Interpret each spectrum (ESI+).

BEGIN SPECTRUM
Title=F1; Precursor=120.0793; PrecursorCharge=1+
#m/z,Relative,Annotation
103.054,100,C8H7+ (NH3 lost)
77.039,60,C6H5+ (C2H5N lost)
120.081,25,precursor
91.054,23,C7H7+ (CH3N lost)
93.070,7,C7H9+ (HCN lost)
END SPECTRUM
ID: Composition C8H10N+; not identified further. Estimated probability 1.00. It comes off at 1.5 min.

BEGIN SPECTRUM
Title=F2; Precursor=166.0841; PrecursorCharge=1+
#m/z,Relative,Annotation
77.038,100,C6H5+ (C3H7NO2 lost)
103.054,56,C8H7+ (CH5NO2 lost)
91.054,23,C7H7+ (C2H5NO2 lost)
79.054,9,C6H7+ (C3H5NO2 lost)
120.080,7,C8H10N+ (CH2O2 lost)
51.023,5,C4H3+ (C5H9NO2 lost)
END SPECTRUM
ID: Composition C9H12NO2+; not identified further. Estimated probability 0.92. It comes off at 1.6 min.

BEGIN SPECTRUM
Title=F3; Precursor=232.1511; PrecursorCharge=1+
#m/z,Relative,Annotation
232.154,100,precursor
85.029,82,C4H5O2+ (C7H17NO2 lost)
173.080,21,C8H13O4+ (C3H9N lost)
60.081,15,C3H10N+ (C8H12O4 lost)
86.096,6,C5H12N+ (C6H10O4 lost)
END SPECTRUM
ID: Composition C11H22NO4+; not identified further. Estimated probability 0.92. It comes off at 1.8 min.

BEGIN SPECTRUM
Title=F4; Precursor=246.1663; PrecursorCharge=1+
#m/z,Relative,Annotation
246.170,100,precursor
85.029,42,C4H5O2+ (C8H19NO2 lost)
187.097,25,C9H15O4+ (C3H9N lost)
86.096,16,C5H12N+ (C7H12O4 lost)
87.100,16,
60.081,8,C3H10N+ (C9H14O4 lost)
85.065,4,C5H9O+ (C7H15NO3 lost)
57.068,4,
129.044,3,
205.097,2,
69.071,2,
58.065,2,C3H8N+ (C9H16O4 lost)
END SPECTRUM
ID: Composition C12H24NO4+; not identified further. Estimated probability 0.91. It comes off at 2.3 min.

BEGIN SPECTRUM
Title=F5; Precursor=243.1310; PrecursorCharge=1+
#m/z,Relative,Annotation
86.096,100,C5H12N+ (C6H7NO4 lost)
84.044,50,C4H6NO+ (C7H13NO3 lost)
121.064,18,C8H9O+ (C3H10N2O3 lost)
132.101,11,C6H14NO2+ (C5H5NO2 lost)
56.049,11,C3H6N+ (C8H13NO4 lost)
129.064,9,
165.133,7,
173.097,7,
164.096,6,
197.132,6,
228.090,5,
182.045,5,
163.120,5,
72.079,5,
91.053,4,C7H7+ (C4H12N2O4 lost)
169.079,4,
END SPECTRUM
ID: Composition C11H19N2O4+; not identified further. Estimated probability 1.00. It comes off at 2.6 min.
Chance of each structure for C11H18N2O4 [M+H]+: 0.13 3-(5-butan-2-yl-3,6-dioxopiperazin-2-yl)propanoic acid, CCC(C)C1NC(=O)C(CCC(=O)O)NC1=O; 0.87 something else

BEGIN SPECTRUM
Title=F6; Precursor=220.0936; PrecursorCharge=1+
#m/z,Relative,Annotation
220.097,100,precursor
107.049,93,C7H7O+ (C5H7NO2 lost)
114.055,41,C5H8NO2+ (C7H6O lost)
97.028,4,C5H5O2+ (C7H9NO lost)
133.990,4,
161.059,4,C10H9O2+ (C2H5NO lost)
END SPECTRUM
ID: Composition C12H14NO3+; not identified further. Estimated probability 0.91. It comes off at 2.7 min.

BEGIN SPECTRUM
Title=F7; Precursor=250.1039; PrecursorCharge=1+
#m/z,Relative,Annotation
107.049,100,C7H7O+ (C4H8F3NO lost)
99.044,67,C5H7O2+ (C6H8F3N lost)
95.048,43,C6H7O+ (C5H8F3NO lost)
43.018,28,C2H3O+
176.105,18,
147.080,17,
71.049,14,C4H7O+ (C7H8F3NO lost)
204.103,14,
126.055,12,C6H8NO2+ (C5H7F3 lost)
116.071,6,C5H10NO2+ (C6H5F3 lost)
162.093,6,C7H13FNO2+ (C4H2F2 lost)
175.073,5,C9H10F3+ (C2H5NO2 lost)
57.033,4,C3H5O+ (C8H10F3NO lost)
161.081,4,
END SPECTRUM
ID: Level 4: C11H14F3NO2 | [M+H]+. It comes off at 2.8 min.

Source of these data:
Organism: Penicillium atrosanguineum
Acquired on: 6545 Q-TOF LC/MS
Preparation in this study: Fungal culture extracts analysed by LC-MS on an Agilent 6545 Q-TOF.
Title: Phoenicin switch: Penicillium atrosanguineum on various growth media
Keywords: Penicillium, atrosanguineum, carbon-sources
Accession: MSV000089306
